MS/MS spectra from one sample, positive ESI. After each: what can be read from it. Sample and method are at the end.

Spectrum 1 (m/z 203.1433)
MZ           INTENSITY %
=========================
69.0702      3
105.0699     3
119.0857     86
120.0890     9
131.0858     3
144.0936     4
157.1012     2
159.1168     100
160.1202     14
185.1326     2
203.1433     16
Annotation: Composition C14H19O+; not identified further. Retention time: 2.8 min.
Peak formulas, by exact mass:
- 203.1433 C14H19O+ precursor
- 159.1168 C12H15+ (C2H4O lost)
- 119.0857 C9H11+ (C5H8O lost)

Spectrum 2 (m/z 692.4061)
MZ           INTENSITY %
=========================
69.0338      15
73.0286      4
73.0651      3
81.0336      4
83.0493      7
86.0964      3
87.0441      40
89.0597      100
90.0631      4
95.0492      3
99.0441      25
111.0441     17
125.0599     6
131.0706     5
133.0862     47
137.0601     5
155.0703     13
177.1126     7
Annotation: C30H62NO16+; most likely C30H58O16 as [M+NH4]+. No structure assigned. Retention time: 2.9 min.
Peak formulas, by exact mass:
- 177.1126 C8H17O4+
- 155.0703 C8H11O3+
- 137.0601 C8H9O2+
- 133.0862 C6H13O3+
- 131.0706 C6H11O3+
- 125.0599 C7H9O2+
- 111.0441 C6H7O2+
- 99.0441 C5H7O2+
- 89.0597 C4H9O2+
- 87.0441 C4H7O2+
- 83.0493 C5H7O+
- 69.0338 C4H5O+

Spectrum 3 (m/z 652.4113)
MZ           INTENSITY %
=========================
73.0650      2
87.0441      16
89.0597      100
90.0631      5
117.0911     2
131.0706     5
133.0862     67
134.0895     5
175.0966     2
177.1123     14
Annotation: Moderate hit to HO-PEG14-OH, OCCOCCOCCOCCOCCOCCOCCOCCOCCOCCOCCOCCOCCOCCO; C28H58O15 as [M+NH4]+. The formula is firmer than the structure. Retention time: 2.9 min.
Peak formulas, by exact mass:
- 177.1123 C8H17O4+
- 175.0966 C8H15O4+
- 133.0862 C6H13O3+
- 131.0706 C6H11O3+
- 117.0911 C6H13O2+
- 89.0597 C4H9O2+
- 87.0441 C4H7O2+
- 73.0650 C4H9O+

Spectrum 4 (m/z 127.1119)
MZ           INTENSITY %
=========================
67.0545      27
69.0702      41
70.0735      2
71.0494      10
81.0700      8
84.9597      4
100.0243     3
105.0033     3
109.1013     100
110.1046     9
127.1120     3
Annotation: Composition C8H15O+; not identified further. Retention time: 2.9 min.
Peak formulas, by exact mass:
- 127.1120 C8H15O+ precursor
- 109.1013 C8H13+ (H2O lost)
- 81.0700 C6H9+ (C2H6O lost)
- 71.0494 C4H7O+ (C4H8 lost)
- 69.0702 C5H9+ (C3H6O lost)
- 67.0545 C5H7+ (C3H8O lost)

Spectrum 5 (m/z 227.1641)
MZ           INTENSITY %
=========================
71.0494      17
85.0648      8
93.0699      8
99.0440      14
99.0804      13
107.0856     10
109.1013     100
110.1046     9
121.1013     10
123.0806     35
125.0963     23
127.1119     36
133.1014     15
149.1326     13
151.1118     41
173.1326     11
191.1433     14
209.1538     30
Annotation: Composition C13H23O3+; not identified further. Retention time: 2.9 min.
Peak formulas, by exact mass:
- 209.1538 C13H21O2+ (H2O lost)
- 191.1433 C13H19O+ (2 H2O lost)
- 173.1326 C13H17+ (3 H2O lost)
- 151.1118 C10H15O+ (C3H8O2 lost)
- 149.1326 C11H17+ (C2H6O3 lost)
- 133.1014 C10H13+ (C3H10O3 lost)
- 127.1119 C8H15O+
- 125.0963 C8H13O+
- 123.0806 C8H11O+
- 121.1013 C9H13+
- 109.1013 C8H13+
- 107.0856 C8H11+
- 99.0804 C6H11O+
- 99.0440 C5H7O2+
- 93.0699 C7H9+
- 85.0648 C5H9O+
- 71.0494 C4H7O+

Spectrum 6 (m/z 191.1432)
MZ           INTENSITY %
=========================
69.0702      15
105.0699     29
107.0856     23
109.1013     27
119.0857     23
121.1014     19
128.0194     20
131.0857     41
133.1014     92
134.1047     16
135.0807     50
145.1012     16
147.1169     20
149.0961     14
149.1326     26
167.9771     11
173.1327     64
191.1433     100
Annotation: Composition C13H19O+; not identified further. Retention time: 2.9 min.
Peak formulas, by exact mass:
- 191.1433 C13H19O+ precursor
- 173.1327 C13H17+ (H2O lost)
- 149.1326 C11H17+ (C2H2O lost)
- 149.0961 C10H13O+ (C3H6 lost)
- 147.1169 C11H15+ (C2H4O lost)
- 145.1012 C11H13+ (C2H6O lost)
- 135.0807 C9H11O+ (C4H8 lost)
- 133.1014 C10H13+ (C3H6O lost)
- 131.0857 C10H11+ (C3H8O lost)
- 121.1014 C9H13+ (C4H6O lost)
- 119.0857 C9H11+ (C4H8O lost)
- 109.1013 C8H13+ (C5H6O lost)
- 107.0856 C8H11+ (C5H8O lost)
- 105.0699 C8H9+ (C5H10O lost)
- 69.0702 C5H9+

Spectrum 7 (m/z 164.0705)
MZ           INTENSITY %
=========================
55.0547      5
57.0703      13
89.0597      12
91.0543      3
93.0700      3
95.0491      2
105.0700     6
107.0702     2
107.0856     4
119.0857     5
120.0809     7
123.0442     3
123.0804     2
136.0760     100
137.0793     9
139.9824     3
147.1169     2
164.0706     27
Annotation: Composition C9H10NO2+; not identified further. Retention time: 2.9 min.
Peak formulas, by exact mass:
- 164.0706 C9H10NO2+ precursor
- 136.0760 C8H10NO+ (CO lost)
- 120.0809 C8H10N+ (CO2 lost)
- 105.0700 C8H9+ (CHNO2 lost)
- 55.0547 C4H7+
Candidates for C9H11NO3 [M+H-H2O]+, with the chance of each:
- Tyrosine, NC(Cc1ccc(O)cc1)C(=O)O (0.15)
- none of these (0.85)

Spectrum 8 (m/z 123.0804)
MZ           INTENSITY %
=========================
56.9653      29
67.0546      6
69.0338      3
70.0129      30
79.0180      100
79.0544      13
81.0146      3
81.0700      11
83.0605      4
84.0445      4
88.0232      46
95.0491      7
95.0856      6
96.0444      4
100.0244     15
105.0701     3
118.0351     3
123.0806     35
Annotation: C8H11O+; most likely C8H10O as [M+H]+. No structure assigned. Retention time: 2.9 min.
Peak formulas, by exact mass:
- 123.0806 C8H11O+ precursor
- 95.0856 C7H11+ (CO lost)
- 95.0491 C6H7O+ (C2H4 lost)
- 81.0700 C6H9+ (C2H2O lost)
- 79.0544 C6H7+ (C2H4O lost)
- 79.0180 C5H3O+ (C3H8 lost)
- 67.0546 C5H7+ (C3H4O lost)

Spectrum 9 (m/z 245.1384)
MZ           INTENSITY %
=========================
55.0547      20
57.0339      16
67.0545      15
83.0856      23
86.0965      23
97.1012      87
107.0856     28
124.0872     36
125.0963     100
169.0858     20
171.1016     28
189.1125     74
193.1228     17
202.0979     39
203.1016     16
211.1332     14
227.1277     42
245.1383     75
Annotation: Precursor ion composition C12H21O5+; no structure assigned. Retention time: 2.9 min.
Peak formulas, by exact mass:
- 245.1383 C12H21O5+ precursor
- 227.1277 C12H19O4+ (H2O lost)
- 189.1125 C9H17O4+ (C3H4O lost)
- 171.1016 C9H15O3+ (C3H6O2 lost)
- 169.0858 C9H13O3+ (C3H8O2 lost)
- 125.0963 C8H13O+
- 107.0856 C8H11+
- 97.1012 C7H13+
- 83.0856 C6H11+
- 67.0545 C5H7+
- 57.0339 C3H5O+
- 55.0547 C4H7+

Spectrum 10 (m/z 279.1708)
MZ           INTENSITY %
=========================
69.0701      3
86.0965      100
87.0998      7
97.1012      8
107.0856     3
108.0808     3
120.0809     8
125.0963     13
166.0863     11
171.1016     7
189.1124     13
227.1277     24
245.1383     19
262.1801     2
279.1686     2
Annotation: C15H23N2O3+; most likely C15H22N2O3 as [M+H]+. No structure assigned. Class: Carboxylic acids and derivatives. Retention time: 2.9 min.
Peak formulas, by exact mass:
- 279.1686 C15H23N2O3+ precursor
- 171.1016 C9H15O3+
- 166.0863 C9H12NO2+
- 125.0963 C8H13O+
- 120.0809 C8H10N+
- 97.1012 C7H13+
- 86.0965 C5H12N+
Candidates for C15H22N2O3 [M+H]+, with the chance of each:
- H-Leu-Phe-OH, CC(C)CC(N)C(=O)NC(Cc1ccccc1)C(=O)O (0.06)
- H-Ile-Phe, CCC(C)C(N)C(=O)NC(Cc1ccccc1)C(=O)O (0.04)
- none of these (0.90)

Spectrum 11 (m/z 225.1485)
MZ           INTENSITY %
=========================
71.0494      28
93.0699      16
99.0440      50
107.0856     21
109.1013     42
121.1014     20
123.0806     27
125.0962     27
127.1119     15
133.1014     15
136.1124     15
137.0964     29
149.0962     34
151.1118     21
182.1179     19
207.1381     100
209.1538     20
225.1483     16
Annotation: Composition C13H21O3+; not identified further. Retention time: 3.0 min.
Peak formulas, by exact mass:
- 225.1483 C13H21O3+ precursor
- 207.1381 C13H19O2+ (H2O lost)
- 151.1118 C10H15O+ (C3H6O2 lost)
- 149.0962 C10H13O+ (C3H8O2 lost)
- 137.0964 C9H13O+ (C4H8O2 lost)
- 133.1014 C10H13+ (C3H8O3 lost)
- 127.1119 C8H15O+ (C5H6O2 lost)
- 125.0962 C8H13O+
- 123.0806 C8H11O+
- 121.1014 C9H13+
- 109.1013 C8H13+
- 107.0856 C8H11+
- 99.0440 C5H7O2+
- 93.0699 C7H9+
- 71.0494 C4H7O+

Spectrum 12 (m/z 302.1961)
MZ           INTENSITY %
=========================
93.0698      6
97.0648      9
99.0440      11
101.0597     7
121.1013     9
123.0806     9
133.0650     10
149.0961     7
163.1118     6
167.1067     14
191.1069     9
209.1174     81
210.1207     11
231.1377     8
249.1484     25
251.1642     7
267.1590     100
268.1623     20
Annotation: C15H28NO5+; most likely C15H24O5 as [M+NH4]+. No structure assigned. Retention time: 3.0 min.
Peak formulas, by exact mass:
- 267.1590 C15H23O4+ (H2O + NH3 lost)
- 249.1484 C15H21O3+ (2 H2O + NH3 lost)
- 231.1377 C15H19O2+ (H9NO3 lost)
- 209.1174 C12H17O3+ (C3H11NO2 lost)
- 191.1069 C12H15O2+
- 167.1067 C10H15O2+
- 163.1118 C11H15O+
- 149.0961 C10H13O+
- 133.0650 C9H9O+
- 123.0806 C8H11O+
- 121.1013 C9H13+
- 101.0597 C5H9O2+
- 99.0440 C5H7O2+
- 97.0648 C6H9O+
- 93.0698 C7H9+

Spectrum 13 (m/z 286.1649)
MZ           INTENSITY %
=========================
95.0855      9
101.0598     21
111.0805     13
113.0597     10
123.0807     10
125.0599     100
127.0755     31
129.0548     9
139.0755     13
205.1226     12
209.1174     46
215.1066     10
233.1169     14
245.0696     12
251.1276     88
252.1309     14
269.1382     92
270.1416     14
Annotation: C14H24NO5+; most likely C14H20O5 as [M+NH4]+. No structure assigned. Retention time: 3.0 min.
Peak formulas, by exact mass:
- 269.1382 C14H21O5+ (NH3 lost)
- 251.1276 C14H19O4+ (H2O + NH3 lost)
- 233.1169 C14H17O3+ (2 H2O + NH3 lost)
- 215.1066 C14H15O2+ (H9NO3 lost)
- 209.1174 C12H17O3+ (C2H7NO2 lost)
- 205.1226 C13H17O2+ (CH7NO3 lost)
- 139.0755 C8H11O2+
- 129.0548 C6H9O3+
- 127.0755 C7H11O2+
- 125.0599 C7H9O2+
- 123.0807 C8H11O+
- 113.0597 C6H9O2+
- 111.0805 C7H11O+
- 101.0598 C5H9O2+
- 95.0855 C7H11+
Candidates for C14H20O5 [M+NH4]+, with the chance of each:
- CC1(C2CCC(C3(C)CCC(=O)O3)O2)CCC(=O)O1 (0.47)
- none of these (0.53)

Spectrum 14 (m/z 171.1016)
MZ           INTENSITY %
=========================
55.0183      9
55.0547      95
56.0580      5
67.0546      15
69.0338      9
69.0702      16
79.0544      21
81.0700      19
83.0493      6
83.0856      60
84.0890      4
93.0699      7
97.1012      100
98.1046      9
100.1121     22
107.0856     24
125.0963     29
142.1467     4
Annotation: Composition C9H15O3+; not identified further. Class: Lactones. Retention time: 3.0 min.
Peak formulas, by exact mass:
- 125.0963 C8H13O+ (CH2O2 lost)
- 107.0856 C8H11+ (CH2O2 + H2O lost)
- 97.1012 C7H13+ (C2H2O3 lost)
- 93.0699 C7H9+ (C2H6O3 lost)
- 83.0856 C6H11+ (C3H4O3 lost)
- 83.0493 C5H7O+ (C4H8O2 lost)
- 81.0700 C6H9+ (C3H6O3 lost)
- 79.0544 C6H7+ (C3H8O3 lost)
- 69.0702 C5H9+
- 69.0338 C4H5O+
- 67.0546 C5H7+
- 55.0547 C4H7+
- 55.0183 C3H3O+

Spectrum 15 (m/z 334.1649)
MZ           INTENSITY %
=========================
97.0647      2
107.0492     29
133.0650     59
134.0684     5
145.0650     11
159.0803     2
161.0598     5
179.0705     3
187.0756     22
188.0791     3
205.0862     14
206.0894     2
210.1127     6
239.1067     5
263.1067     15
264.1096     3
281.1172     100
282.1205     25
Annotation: C18H24NO5+; most likely C18H20O5 as [M+NH4]+. No structure assigned. Retention time: 3.1 min.
Peak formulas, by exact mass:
- 281.1172 C18H17O3+ (2 H2O + NH3 lost)
- 263.1067 C18H15O2+ (H9NO3 lost)
- 239.1067 C16H15O2+ (C2H9NO3 lost)
- 210.1127 C11H16NO3+
- 205.0862 C12H13O3+
- 187.0756 C12H11O2+
- 161.0598 C10H9O2+
- 145.0650 C10H9O+
- 133.0650 C9H9O+
- 107.0492 C7H7O+

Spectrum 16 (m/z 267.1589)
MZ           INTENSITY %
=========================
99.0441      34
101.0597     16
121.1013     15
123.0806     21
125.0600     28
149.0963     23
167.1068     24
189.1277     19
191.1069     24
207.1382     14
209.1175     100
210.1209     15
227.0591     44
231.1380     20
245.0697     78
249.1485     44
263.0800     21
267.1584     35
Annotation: Composition C15H23O4+; not identified further. Retention time: 3.1 min.
Peak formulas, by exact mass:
- 267.1584 C15H23O4+ precursor
- 249.1485 C15H21O3+ (H2O lost)
- 231.1380 C15H19O2+ (2 H2O lost)
- 209.1175 C12H17O3+ (C3H6O lost)
- 207.1382 C13H19O2+ (C2H4O2 lost)
- 191.1069 C12H15O2+ (C3H8O2 lost)
- 189.1277 C13H17O+ (C2H6O3 lost)
- 167.1068 C10H15O2+
- 149.0963 C10H13O+
- 125.0600 C7H9O2+
- 123.0806 C8H11O+
- 121.1013 C9H13+
- 101.0597 C5H9O2+
- 99.0441 C5H7O2+

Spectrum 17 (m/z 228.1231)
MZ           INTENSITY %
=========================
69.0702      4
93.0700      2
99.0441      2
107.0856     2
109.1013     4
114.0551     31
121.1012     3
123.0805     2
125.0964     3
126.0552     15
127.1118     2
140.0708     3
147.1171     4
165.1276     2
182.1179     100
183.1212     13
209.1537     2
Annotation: C11H18NO4+; most likely C11H17NO4 as [M+H]+. No structure assigned. Class: Carboxylic acids and derivatives. Retention time: 3.1 min.
Peak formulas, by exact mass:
- 182.1179 C10H16NO2+ (CH2O2 lost)
- 126.0552 C6H8NO2+
- 114.0551 C5H8NO2+
- 109.1013 C8H13+
- 69.0702 C5H9+
Candidates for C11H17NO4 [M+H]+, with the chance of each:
- CCC(C)C(C(=O)O)N1C(=O)CC(C)C1=O (0.20)
- none of these (0.80)

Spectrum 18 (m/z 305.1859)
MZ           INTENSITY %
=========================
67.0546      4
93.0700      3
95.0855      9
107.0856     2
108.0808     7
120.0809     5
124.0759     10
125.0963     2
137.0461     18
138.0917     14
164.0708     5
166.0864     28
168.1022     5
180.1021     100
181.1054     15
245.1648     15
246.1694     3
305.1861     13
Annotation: Composition C17H25N2O3+; not identified further. Retention time: 3.1 min.
Peak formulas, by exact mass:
- 305.1861 C17H25N2O3+ precursor
- 245.1648 C15H21N2O+ (C2H4O2 lost)
- 180.1021 C10H14NO2+
- 168.1022 C9H14NO2+
- 166.0864 C9H12NO2+
- 164.0708 C9H10NO2+
- 138.0917 C8H12NO+
- 124.0759 C7H10NO+
- 120.0809 C8H10N+
- 108.0808 C7H10N+
- 95.0855 C7H11+

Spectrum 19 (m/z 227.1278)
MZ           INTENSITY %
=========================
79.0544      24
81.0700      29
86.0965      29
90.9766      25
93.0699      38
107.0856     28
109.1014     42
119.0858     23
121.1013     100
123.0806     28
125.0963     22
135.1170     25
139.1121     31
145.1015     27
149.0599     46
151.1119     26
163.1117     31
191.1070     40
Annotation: The ion is best explained as C12H19O4+. Retention time: 3.1 min.
Peak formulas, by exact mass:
- 191.1070 C12H15O2+ (2 H2O lost)
- 163.1117 C11H15O+ (CH2O2 + H2O lost)
- 151.1119 C10H15O+ (C2H4O3 lost)
- 149.0599 C9H9O2+ (C3H10O2 lost)
- 145.1015 C11H13+ (CH6O4 lost)
- 139.1121 C9H15O+ (C3H4O3 lost)
- 135.1170 C10H15+ (C2H4O4 lost)
- 125.0963 C8H13O+
- 123.0806 C8H11O+
- 121.1013 C9H13+
- 119.0858 C9H11+
- 109.1014 C8H13+
- 107.0856 C8H11+
- 93.0699 C7H9+
- 81.0700 C6H9+
- 79.0544 C6H7+

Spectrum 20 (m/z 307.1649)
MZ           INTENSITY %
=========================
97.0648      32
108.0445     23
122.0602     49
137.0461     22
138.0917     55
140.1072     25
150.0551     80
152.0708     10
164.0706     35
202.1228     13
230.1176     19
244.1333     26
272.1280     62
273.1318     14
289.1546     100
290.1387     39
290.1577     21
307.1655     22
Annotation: Composition C16H23N2O4+; not identified further. Retention time: 3.2 min.
Peak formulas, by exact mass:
- 307.1655 C16H23N2O4+ precursor
- 290.1387 C16H20NO4+ (NH3 lost)
- 289.1546 C16H21N2O3+ (H2O lost)
- 272.1280 C16H18NO3+ (H2O + NH3 lost)
- 244.1333 C15H18NO2+ (CH5NO2 lost)
- 230.1176 C14H16NO2+ (C2H7NO2 lost)
- 202.1228 C13H16NO+
- 164.0706 C9H10NO2+
- 152.0708 C8H10NO2+
- 150.0551 C8H8NO2+
- 140.1072 C8H14NO+
- 138.0917 C8H12NO+
- 122.0602 C7H8NO+
- 108.0445 C6H6NO+
- 97.0648 C6H9O+

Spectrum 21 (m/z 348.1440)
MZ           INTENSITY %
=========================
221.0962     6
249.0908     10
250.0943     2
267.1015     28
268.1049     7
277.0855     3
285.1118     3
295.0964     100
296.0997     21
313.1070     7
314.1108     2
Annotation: C18H22NO6+; most likely C18H18O6 as [M+NH4]+. No structure assigned. Retention time: 3.2 min.
Peak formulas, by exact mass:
- 313.1070 C18H17O5+ (H2O + NH3 lost)
- 295.0964 C18H15O4+ (2 H2O + NH3 lost)
- 267.1015 C17H15O3+ (CH7NO3 lost)
- 249.0908 C17H13O2+ (CH9NO4 lost)
- 221.0962 C16H13O+
Candidates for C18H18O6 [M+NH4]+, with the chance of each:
- O=C(O)CCc1ccc(O)c(-c2cc(CCC(=O)O)ccc2O)c1 (0.21)
- 2,2-bis(3-hydroxyphenyl)hexanedioic acid, O=C(O)CCCC(C(=O)O)(c1cccc(O)c1)c1cccc(O)c1 (0.05)
- none of these (0.74)

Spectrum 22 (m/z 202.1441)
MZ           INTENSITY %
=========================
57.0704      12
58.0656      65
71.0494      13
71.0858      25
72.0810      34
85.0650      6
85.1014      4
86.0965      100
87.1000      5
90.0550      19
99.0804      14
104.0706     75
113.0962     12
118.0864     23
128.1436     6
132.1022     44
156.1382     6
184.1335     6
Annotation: C10H20NO3+; most likely C10H19NO3 as [M+H]+. No structure assigned. Class: Carboxylic acids and derivatives. Retention time: 3.3 min.
Peak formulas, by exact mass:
- 184.1335 C10H18NO2+ (H2O lost)
- 156.1382 C9H18NO+ (CH2O2 lost)
- 132.1022 C6H14NO2+ (C4H6O lost)
- 128.1436 C8H18N+ (C2H2O3 lost)
- 118.0864 C5H12NO2+ (C5H8O lost)
- 113.0962 C7H13O+ (C3H7NO2 lost)
- 104.0706 C4H10NO2+ (C6H10O lost)
- 99.0804 C6H11O+
- 90.0550 C3H8NO2+
- 86.0965 C5H12N+
- 85.1014 C6H13+
- 85.0650 C5H9O+
- 72.0810 C4H10N+
- 71.0858 C5H11+
- 71.0494 C4H7O+
- 58.0656 C3H8N+
- 57.0704 C4H9+
Candidates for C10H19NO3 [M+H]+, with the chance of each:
- C4:0 N-Acyl Leucine, CCCC(=O)NC(CC(C)C)C(=O)O (0.12)
- 2-(hexanoylamino)butanoic acid, CCCCCC(=O)NC(CC)C(=O)O (in silico) (0.05)
- none of these (0.83)

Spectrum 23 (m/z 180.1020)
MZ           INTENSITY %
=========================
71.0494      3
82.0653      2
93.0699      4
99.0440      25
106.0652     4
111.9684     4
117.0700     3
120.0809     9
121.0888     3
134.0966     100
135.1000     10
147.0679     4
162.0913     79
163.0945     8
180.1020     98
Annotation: Composition C10H14NO2+; not identified further. Retention time: 3.3 min.
Peak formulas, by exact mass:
- 180.1020 C10H14NO2+ precursor
- 162.0913 C10H12NO+ (H2O lost)
- 134.0966 C9H12N+ (CH2O2 lost)
- 120.0809 C8H10N+ (C2H4O2 lost)
- 106.0652 C7H8N+ (C3H6O2 lost)
- 99.0440 C5H7O2+ (C5H7N lost)

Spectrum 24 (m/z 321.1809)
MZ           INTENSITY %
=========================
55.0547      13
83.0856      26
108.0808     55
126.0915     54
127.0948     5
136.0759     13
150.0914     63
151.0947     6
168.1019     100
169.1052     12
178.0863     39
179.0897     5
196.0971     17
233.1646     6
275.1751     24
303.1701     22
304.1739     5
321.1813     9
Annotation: C17H25N2O4+; most likely C17H24N2O4 as [M+H]+. No structure assigned. Retention time: 3.3 min.
Peak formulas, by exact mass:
- 321.1813 C17H25N2O4+ precursor
- 303.1701 C17H23N2O3+ (H2O lost)
- 275.1751 C16H23N2O2+ (CH2O2 lost)
- 233.1646 C14H21N2O+ (C3H4O3 lost)
- 196.0971 C10H14NO3+
- 178.0863 C10H12NO2+
- 168.1019 C9H14NO2+
- 150.0914 C9H12NO+
- 136.0759 C8H10NO+
- 126.0915 C7H12NO+
- 108.0808 C7H10N+
- 83.0856 C6H11+
- 55.0547 C4H7+

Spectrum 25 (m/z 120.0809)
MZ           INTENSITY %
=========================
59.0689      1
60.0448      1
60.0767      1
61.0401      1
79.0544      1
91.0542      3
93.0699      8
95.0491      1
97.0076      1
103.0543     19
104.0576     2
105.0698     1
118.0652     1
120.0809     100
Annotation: Composition C8H10N+; not identified further. Retention time: 3.3 min.
Peak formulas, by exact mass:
- 120.0809 C8H10N+ precursor
- 103.0543 C8H7+ (NH3 lost)
- 93.0699 C7H9+ (HCN lost)
- 91.0542 C7H7+ (CH3N lost)

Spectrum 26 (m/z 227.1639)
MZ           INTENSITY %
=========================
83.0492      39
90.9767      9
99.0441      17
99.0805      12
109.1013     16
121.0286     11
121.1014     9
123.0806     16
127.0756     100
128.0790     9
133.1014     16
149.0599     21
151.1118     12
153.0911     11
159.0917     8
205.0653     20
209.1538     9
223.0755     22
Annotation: C13H23O3+; most likely C13H22O3 as [M+H]+. No structure assigned. Retention time: 3.4 min.
Peak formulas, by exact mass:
- 209.1538 C13H21O2+ (H2O lost)
- 153.0911 C9H13O2+ (C4H10O lost)
- 151.1118 C10H15O+ (C3H8O2 lost)
- 133.1014 C10H13+ (C3H10O3 lost)
- 127.0756 C7H11O2+
- 123.0806 C8H11O+
- 121.1014 C9H13+
- 109.1013 C8H13+
- 99.0805 C6H11O+
- 99.0441 C5H7O2+
- 83.0492 C5H7O+

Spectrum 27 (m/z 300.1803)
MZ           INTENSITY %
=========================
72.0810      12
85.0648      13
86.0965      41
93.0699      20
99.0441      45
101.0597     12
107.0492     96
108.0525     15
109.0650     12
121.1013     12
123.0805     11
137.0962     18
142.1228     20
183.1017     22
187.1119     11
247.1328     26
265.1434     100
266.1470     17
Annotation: Composition C15H26NO5+; not identified further. Retention time: 3.4 min.
Peak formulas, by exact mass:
- 265.1434 C15H21O4+ (H2O + NH3 lost)
- 247.1328 C15H19O3+ (2 H2O + NH3 lost)
- 187.1119 C13H15O+
- 183.1017 C10H15O3+
- 137.0962 C9H13O+
- 123.0805 C8H11O+
- 121.1013 C9H13+
- 109.0650 C7H9O+
- 107.0492 C7H7O+
- 101.0597 C5H9O2+
- 99.0441 C5H7O2+
- 93.0699 C7H9+
- 85.0648 C5H9O+

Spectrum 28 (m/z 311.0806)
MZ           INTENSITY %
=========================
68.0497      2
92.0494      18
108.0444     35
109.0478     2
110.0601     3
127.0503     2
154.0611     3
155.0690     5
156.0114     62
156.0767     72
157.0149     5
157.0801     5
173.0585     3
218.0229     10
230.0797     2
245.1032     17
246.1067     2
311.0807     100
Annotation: Level 2: Sulfadimethoxine | C12H14N4O4S | [M+H]+ | n1c(NS(=O)(=O)c2ccc(N)cc2)cc(OC)nc1OC The isomer Sulfadoxine (COc1ncnc(NS(=O)(=O)c2ccc(N)cc2)c1OC) fits about as well. Compound class: Benzenoids > Benzene and substituted derivatives. Retention time: 3.4 min.
Peak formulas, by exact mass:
- 311.0807 C12H15N4O4S+ precursor
- 245.1032 C12H13N4O2+ (H2O2S lost)
- 218.0229 C6H8N3O4S+ (C6H7N lost)
- 156.0767 C6H10N3O2+
- 156.0114 C6H6NO2S+
- 154.0611 C6H8N3O2+
- 127.0503 C5H7N2O2+
- 110.0601 C6H8NO+
- 108.0444 C6H6NO+
- 92.0494 C6H6N+

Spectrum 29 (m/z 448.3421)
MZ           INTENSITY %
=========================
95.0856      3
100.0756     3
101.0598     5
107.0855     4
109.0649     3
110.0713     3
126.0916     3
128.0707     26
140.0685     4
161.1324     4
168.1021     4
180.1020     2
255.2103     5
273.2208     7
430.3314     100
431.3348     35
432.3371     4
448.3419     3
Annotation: Composition C27H46NO4+; not identified further. Class: Steroids and steroid derivatives. Retention time: 3.4 min.
Peak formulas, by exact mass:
- 448.3419 C27H46NO4+ precursor
- 430.3314 C27H44NO3+ (H2O lost)
- 273.2208 C19H29O+
- 255.2103 C19H27+
- 128.0707 C6H10NO2+
- 107.0855 C8H11+
- 101.0598 C5H9O2+

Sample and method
Organism or sample type: Homo sapiens
Acquired on: Q Exactive
Study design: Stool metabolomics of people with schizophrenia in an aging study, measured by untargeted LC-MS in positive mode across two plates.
Clinical group: schizophrenia
Method: positive mode, Q Exactive
Material: stool
Project: Schizophrenia and aging study
